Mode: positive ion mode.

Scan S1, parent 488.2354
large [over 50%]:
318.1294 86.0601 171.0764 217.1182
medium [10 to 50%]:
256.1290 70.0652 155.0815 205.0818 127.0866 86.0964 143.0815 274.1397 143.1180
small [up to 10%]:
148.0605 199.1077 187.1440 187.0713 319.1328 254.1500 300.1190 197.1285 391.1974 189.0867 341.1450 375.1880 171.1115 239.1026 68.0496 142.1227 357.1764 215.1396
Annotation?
C20H34N5O9+; most likely C20H33N5O9 as [M+H]+. No structure assigned. Retention time: 2.4 min.
Peaks: 70.0652 = C4H8N+; 86.0601 = C4H8NO+; 86.0964 = C5H12N+; 127.0866 = C6H11N2O+; 143.0815 = C6H11N2O2+; 143.1180 = C7H15N2O+; 148.0605 = C5H10NO4+; 155.0815 = C7H11N2O2+; 171.0764 = C7H11N2O3+; 187.0713 = C7H11N2O4+; 187.1440 = C9H19N2O2+; 189.0867 = C7H13N2O4+; 197.1285 = C10H17N2O2+; 199.1077 = C9H15N2O3+; 205.0818 = C7H13N2O5+; 217.1182 = C9H17N2O4+; 254.1500 = C12H20N3O3+; 256.1290 = C11H18N3O4+; 274.1397 = C11H20N3O5+; 300.1190 = C12H18N3O6+; 318.1294 = C12H20N3O7+; 341.1450 = C14H21N4O6+
Chance of each structure for C20H33N5O9 [M+H]+: CC(C)CC(NC(=O)CN)C(=O)N1CC(O)CC1C(=O)NCC(=O)NC(CCC(=O)O)C(=O)O 11%; not listed 89%

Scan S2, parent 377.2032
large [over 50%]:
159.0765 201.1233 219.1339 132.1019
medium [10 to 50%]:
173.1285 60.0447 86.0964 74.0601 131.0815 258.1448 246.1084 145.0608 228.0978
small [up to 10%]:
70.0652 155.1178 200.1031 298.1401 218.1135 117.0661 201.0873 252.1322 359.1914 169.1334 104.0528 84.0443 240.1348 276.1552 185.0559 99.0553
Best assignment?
C15H29N4O7+; most likely C15H28N4O7 as [M+H]+. No structure assigned. Likely class: Polypeptides. Retention time: 2.5 min.
Peaks: 60.0447 = C2H6NO+; 70.0652 = C4H8N+; 74.0601 = C3H8NO+; 86.0964 = C5H12N+; 117.0661 = C4H9N2O2+; 131.0815 = C5H11N2O2+; 132.1019 = C6H14NO2+; 145.0608 = C5H9N2O3+; 155.1178 = C8H15N2O+; 159.0765 = C6H11N2O3+; 169.1334 = C9H17N2O+; 173.1285 = C8H17N2O2+; 200.1031 = C8H14N3O3+; 201.0873 = C8H13N2O4+; 201.1233 = C9H17N2O3+; 218.1135 = C8H16N3O4+; 219.1339 = C9H19N2O4+; 228.0978 = C9H14N3O4+; 246.1084 = C9H16N3O5+; 258.1448 = C11H20N3O4+; 298.1401 = C13H20N3O5+ loss of C2H9NO2; 359.1914 = C15H27N4O6+ loss of H2O

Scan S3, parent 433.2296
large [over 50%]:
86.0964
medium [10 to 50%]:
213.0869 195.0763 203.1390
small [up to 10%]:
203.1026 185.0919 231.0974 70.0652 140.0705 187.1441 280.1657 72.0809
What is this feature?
C18H33N4O8+; most likely C18H32N4O8 as [M+H]+. No structure assigned. Retention time: 2.4 min.
Peaks: 70.0652 = C4H8N+; 86.0964 = C5H12N+; 140.0705 = C7H10NO2+; 185.0919 = C8H13N2O3+; 187.1441 = C9H19N2O2+; 195.0763 = C9H11N2O3+; 203.1026 = C8H15N2O4+; 203.1390 = C9H19N2O3+; 213.0869 = C9H13N2O4+; 231.0974 = C9H15N2O5+; 280.1657 = C14H22N3O3+
Chance of each structure for C18H32N4O8 [M+H]+: CCC(C)C(NC(=O)C(NC(=O)C(N)CCC(=O)O)C(C)O)C(=O)NC(C)C(=O)O (in silico) 10%; not listed 90%

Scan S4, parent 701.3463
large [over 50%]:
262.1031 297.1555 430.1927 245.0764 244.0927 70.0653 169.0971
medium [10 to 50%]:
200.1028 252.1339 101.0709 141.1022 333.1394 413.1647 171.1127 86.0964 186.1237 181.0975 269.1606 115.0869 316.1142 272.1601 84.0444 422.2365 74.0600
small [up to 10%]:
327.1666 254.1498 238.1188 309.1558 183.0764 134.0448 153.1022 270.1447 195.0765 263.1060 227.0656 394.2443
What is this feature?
C29H49N8O12+; most likely C29H48N8O12 as [M+H]+. No structure assigned. Retention time: 2.4 min.
Peaks: 70.0653 = C4H8N+; 74.0600 = C3H8NO+; 84.0444 = C4H6NO+; 86.0964 = C5H12N+; 101.0709 = C4H9N2O+; 115.0869 = C5H11N2O+; 134.0448 = C4H8NO4+; 141.1022 = C7H13N2O+; 153.1022 = C8H13N2O+; 169.0971 = C8H13N2O2+; 171.1127 = C8H15N2O2+; 181.0975 = C9H13N2O2+; 183.0764 = C8H11N2O3+; 186.1237 = C8H16N3O2+; 195.0765 = C9H11N2O3+; 200.1028 = C8H14N3O3+; 227.0656 = C9H11N2O5+; 238.1188 = C11H16N3O3+; 244.0927 = C9H14N3O5+; 245.0764 = C9H13N2O6+; 252.1339 = C12H18N3O3+; 254.1498 = C12H20N3O3+; 262.1031 = C9H16N3O6+; 269.1606 = C12H21N4O3+; 270.1447 = C12H20N3O4+; 272.1601 = C12H22N3O4+; 297.1555 = C13H21N4O4+; 309.1558 = C14H21N4O4+; 413.1647 = C16H29O12+; 422.2365 = C15H32N7O7+

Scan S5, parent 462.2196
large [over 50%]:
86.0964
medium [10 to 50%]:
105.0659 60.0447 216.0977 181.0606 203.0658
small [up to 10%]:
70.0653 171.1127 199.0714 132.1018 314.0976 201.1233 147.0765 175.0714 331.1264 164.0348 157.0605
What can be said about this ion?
C18H32N5O9+; most likely C18H31N5O9 as [M+H]+. No structure assigned. Retention time: 2.4 min.
Peaks: 60.0447 = C2H6NO+; 70.0653 = C4H8N+; 86.0964 = C5H12N+; 105.0659 = C3H9N2O2+; 132.1018 = C6H14NO2+; 147.0765 = C5H11N2O3+; 171.1127 = C8H15N2O2+; 175.0714 = C6H11N2O4+; 181.0606 = C8H9N2O3+; 199.0714 = C8H11N2O4+; 201.1233 = C9H17N2O3+; 203.0658 = C7H11N2O5+; 216.0977 = C8H14N3O4+; 314.0976 = C12H16N3O7+
Chance of each structure for C18H31N5O9 [M+H]+: CCC(C)C(NC(=O)C(CC(=O)O)NC(=O)C(CCC(N)=O)NC(=O)C(N)CO)C(=O)O (in silico) 9%; CC(C)CC(NC(=O)C(CC(=O)O)NC(=O)C(CCC(N)=O)NC(=O)C(N)CO)C(=O)O (in silico) 4%; not listed 87%

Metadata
Source given for the study: Mammalia
MS platform: Q Exactive
Extract: 50% methanol
Material: in vitro digested food
Method: LC-MS/MS, Q Exactive, DDA
Project: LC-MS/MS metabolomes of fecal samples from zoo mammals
